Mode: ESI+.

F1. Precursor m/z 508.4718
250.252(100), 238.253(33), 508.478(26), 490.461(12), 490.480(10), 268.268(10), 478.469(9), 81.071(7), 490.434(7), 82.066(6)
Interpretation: Ion formula C32H62NO3+; adduct and structure open. Observed at 10.4 min.
Annotated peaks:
- 81.071: C6H9+
- 82.066: C5H8N+
- 238.253: C16H32N+
- 250.252: C17H32N+
- 490.461: C32H60NO2+ (loss of H2O)
- 508.478: C32H62NO3+ precursor

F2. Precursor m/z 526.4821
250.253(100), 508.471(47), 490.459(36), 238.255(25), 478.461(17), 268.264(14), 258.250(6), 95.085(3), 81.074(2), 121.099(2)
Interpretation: Ion formula C32H64NO4+; adduct and structure open. Observed at 10.4 min.
Annotated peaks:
- 238.255: C16H32N+
- 250.253: C17H32N+
- 268.264: C17H34NO+
- 478.461: C31H60NO2+ (loss of CH4O2)
- 490.459: C32H60NO2+ (loss of 2 H2O)
- 508.471: C32H62NO3+ (loss of H2O)

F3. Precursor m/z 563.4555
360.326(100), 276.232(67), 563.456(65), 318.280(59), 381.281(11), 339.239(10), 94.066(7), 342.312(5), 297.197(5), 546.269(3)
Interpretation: Ion C37H59N2O2+, likely [M+H]+ of C37H58N2O2; structure open. Observed at 10.6 min.
Chance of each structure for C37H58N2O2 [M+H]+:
- CCCCCCCCCCCC(=O)N(C(=O)Nc1c(C(C)C)cccc1C(C)C)c1c(C(C)C)cccc1C(C)C (in silico), p=15%
- other, p=85%
Annotated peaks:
- 94.066: C6H8N+
- 276.232: C18H30NO+
- 297.197: C19H25N2O+
- 318.280: C21H36NO+
- 360.326: C24H42NO+
- 381.281: C26H37O2+ (loss of C11H22N2)
- 563.456: C37H59N2O2+ precursor

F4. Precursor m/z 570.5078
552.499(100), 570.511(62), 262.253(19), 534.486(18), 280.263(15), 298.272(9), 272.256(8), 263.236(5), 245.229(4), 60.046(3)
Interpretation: Ion formula C34H68NO5+; adduct and structure open. Observed at 10.6 min.
Annotated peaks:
- 262.253: C18H32N+
- 263.236: C18H31O+
- 280.263: C18H34NO+
- 298.272: C18H36NO2+
- 534.486: C34H64NO3+ (loss of 2 H2O)
- 552.499: C34H66NO4+ (loss of H2O)
- 570.511: C34H68NO5+ precursor

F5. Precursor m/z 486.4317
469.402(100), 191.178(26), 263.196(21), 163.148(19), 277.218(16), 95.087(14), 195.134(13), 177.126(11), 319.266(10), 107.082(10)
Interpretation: Ion formula C32H56NO2+; adduct and structure open. Observed at 10.7 min.
Annotated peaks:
- 95.087: C7H11+
- 163.148: C12H19+
- 277.218: C18H29O2+
- 319.266: C21H35O2+ (loss of C11H21N)
- 469.402: C32H53O2+ (loss of NH3)

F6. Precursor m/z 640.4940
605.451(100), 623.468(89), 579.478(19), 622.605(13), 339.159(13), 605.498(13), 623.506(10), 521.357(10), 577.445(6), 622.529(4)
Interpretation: Level 4: C38H67NO5 | [M+Na]+. Observed at 10.7 min.
Annotated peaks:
- 579.478: C37H64NaO3+ (loss of CH3NO2)
- 623.468: C38H64NaO5+ (loss of NH3)

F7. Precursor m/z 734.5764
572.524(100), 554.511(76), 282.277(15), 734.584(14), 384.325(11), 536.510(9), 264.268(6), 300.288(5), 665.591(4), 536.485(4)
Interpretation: Ion C40H80NO10+, likely [M+H]+ of C40H79NO10; structure open. Observed at 10.7 min.
Annotated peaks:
- 264.268: C18H34N+
- 282.277: C18H36NO+
- 300.288: C18H38NO2+
- 384.325: C26H42NO+
- 554.511: C34H68NO4+ (loss of C6H12O6)
- 572.524: C34H70NO5+ (loss of C6H10O5)
- 734.584: C40H80NO10+ precursor

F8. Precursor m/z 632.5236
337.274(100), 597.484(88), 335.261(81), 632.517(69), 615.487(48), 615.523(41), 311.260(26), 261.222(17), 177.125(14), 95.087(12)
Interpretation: Formula only (level 4): ion C39H70NO5+; adduct uncertain. Observed at 10.7 min.
Annotated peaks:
- 95.087: C7H11+
- 261.222: C18H29O+
- 311.260: C19H35O3+
- 335.261: C21H35O3+
- 337.274: C21H37O3+
- 597.484: C39H65O4+ (loss of H2O + NH3)

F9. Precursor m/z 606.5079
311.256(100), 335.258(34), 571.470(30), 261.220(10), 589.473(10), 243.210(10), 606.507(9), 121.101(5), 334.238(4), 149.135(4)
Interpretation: [M+NH4]+ of DG 16:1_18:3, C37H64O5 (rule-based lipid annotation). Observed at 10.7 min.
Annotated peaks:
- 121.101: C9H13+
- 243.210: C18H27+
- 261.220: C18H29O+
- 311.256: C19H35O3+
- 334.238: C20H32NO3+
- 335.258: C21H35O3+
- 571.470: C37H63O4+ (loss of H2O + NH3)
- 606.507: C37H68NO5+ precursor

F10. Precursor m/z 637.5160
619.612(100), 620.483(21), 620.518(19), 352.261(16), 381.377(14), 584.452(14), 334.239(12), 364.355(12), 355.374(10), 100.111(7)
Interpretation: No confident match or formula. Observed at 10.8 min.

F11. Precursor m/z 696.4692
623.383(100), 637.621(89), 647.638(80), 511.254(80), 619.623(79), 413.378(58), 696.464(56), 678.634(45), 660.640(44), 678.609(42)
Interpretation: Unknown. Observed at 10.8 min.

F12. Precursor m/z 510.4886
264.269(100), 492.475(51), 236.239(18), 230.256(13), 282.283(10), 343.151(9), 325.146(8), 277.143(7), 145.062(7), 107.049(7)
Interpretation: Level 3: Cer 18:1;O2/14:0 | C32H63NO3 | [M+H]+. Double-bond positions are not determined. Observed at 10.8 min.
Annotated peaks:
- 107.049: C7H7O+
- 236.239: C16H30N+
- 264.269: C18H34N+
- 492.475: C32H62NO2+ (loss of H2O)

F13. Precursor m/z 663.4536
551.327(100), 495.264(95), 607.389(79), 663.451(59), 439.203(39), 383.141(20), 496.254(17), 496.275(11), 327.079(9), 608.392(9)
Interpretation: Tris(2,4-di-tert-butylphenyl)phosphate, C42H63O4P, [M+H]+, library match (level 2). SMILES c1cc(C(C)(C)C)cc(C(C)(C)C)c1OP(=O)(Oc1ccc(C(C)(C)C)cc1C(C)(C)C)Oc1ccc(C(C)(C)C)cc1C(C)(C)C. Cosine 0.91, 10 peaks. Observed at 10.9 min.
Annotated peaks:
- 383.141: C22H24O4P+
- 439.203: C26H32O4P+
- 495.264: C30H40O4P+ (loss of C12H24)
- 551.327: C34H48O4P+ (loss of C8H16)
- 607.389: C38H56O4P+ (loss of C4H8)
- 663.451: C42H64O4P+ precursor

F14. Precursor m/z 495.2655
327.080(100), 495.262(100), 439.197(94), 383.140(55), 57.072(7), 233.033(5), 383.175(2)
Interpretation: Not annotated. Observed at 10.9 min.

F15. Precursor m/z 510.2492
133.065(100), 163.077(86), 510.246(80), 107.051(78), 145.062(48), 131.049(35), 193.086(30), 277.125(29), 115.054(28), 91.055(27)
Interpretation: Ion formula C29H36NO7+; adduct and structure open. Observed at 11.0 min.
Annotated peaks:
- 91.055: C7H7+
- 115.054: C9H7+
- 131.049: C9H7O+
- 133.065: C9H9O+
- 163.077: C10H11O2+
- 193.086: C11H13O3+
- 510.246: C29H36NO7+ precursor

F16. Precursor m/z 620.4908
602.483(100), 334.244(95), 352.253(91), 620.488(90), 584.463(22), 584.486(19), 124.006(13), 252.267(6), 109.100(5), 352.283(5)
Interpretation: Ion C34H70NO6S+, likely [M+H]+ of C34H69NO6S; structure open. Class: Fatty Acyls. Observed at 11.0 min.
Chance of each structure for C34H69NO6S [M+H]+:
- Sulfobacin A, CC(C)CCCCCCCCCCCC(O)CC(=O)NC(CS(=O)(=O)O)C(O)CCCCCCCCCCCC(C)C, p=43%
- CCCCCCCCCCCCCCCC(O)C(=O)NC(CS(=O)(=O)O)C(O)CCCCCCCCCCCCCC, p=17%
- CC(C)CCCCCCCCCCCCC(O)C(=O)NC(CS(=O)(=O)O)C(O)CCCCCCCCCCCC(C)C (in silico), p=5%
- other, p=35%
Annotated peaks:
- 109.100: C8H13+
- 124.006: C2H6NO3S+
- 334.244: C17H36NO3S+
- 352.253: C17H38NO4S+
- 584.486: C34H66NO6+ (loss of H4S)
- 602.483: C34H68NO5S+ (loss of H2O)
- 620.488: C34H70NO6S+ precursor

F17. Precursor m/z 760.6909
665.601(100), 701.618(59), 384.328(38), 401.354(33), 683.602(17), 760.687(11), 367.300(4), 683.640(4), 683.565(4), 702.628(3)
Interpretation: Unknown. Observed at 11.1 min.

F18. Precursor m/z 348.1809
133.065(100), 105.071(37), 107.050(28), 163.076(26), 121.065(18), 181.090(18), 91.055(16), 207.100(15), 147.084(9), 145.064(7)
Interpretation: Ion formula C19H26NO5+; adduct and structure open. Observed at 11.1 min.
Annotated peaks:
- 91.055: C7H7+
- 105.071: C8H9+
- 107.050: C7H7O+
- 121.065: C8H9O+
- 133.065: C9H9O+
- 145.064: C10H9O+
- 163.076: C10H11O2+ (loss of C9H15NO3)
- 207.100: C12H15O3+ (loss of C7H11NO2)

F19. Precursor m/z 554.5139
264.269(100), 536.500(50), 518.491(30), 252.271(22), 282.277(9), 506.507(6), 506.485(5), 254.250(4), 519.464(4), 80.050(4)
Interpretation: Ion C34H68NO4+, likely [M+H]+ of C34H67NO4; structure open. Observed at 11.1 min.
Annotated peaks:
- 80.050: C5H6N+
- 254.250: C16H32NO+
- 264.269: C18H34N+
- 518.491: C34H64NO2+ (loss of 2 H2O)

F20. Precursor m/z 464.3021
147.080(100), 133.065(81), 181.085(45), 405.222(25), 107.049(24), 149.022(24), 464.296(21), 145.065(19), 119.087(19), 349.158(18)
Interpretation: Ion formula C26H42NO6+; adduct and structure open. Observed at 11.2 min.
Annotated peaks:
- 107.049: C7H7O+
- 119.087: C9H11+
- 133.065: C9H9O+
- 145.065: C10H9O+
- 147.080: C10H11O+
- 181.085: C10H13O3+
- 464.296: C26H42NO6+ precursor

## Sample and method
Source given for the study: unidentified soil organisms
MS platform: TripleTOF 5600
Material: soil
Method: positive mode, TripleTOF 5600
Study: Nitrogen deposition soil samples
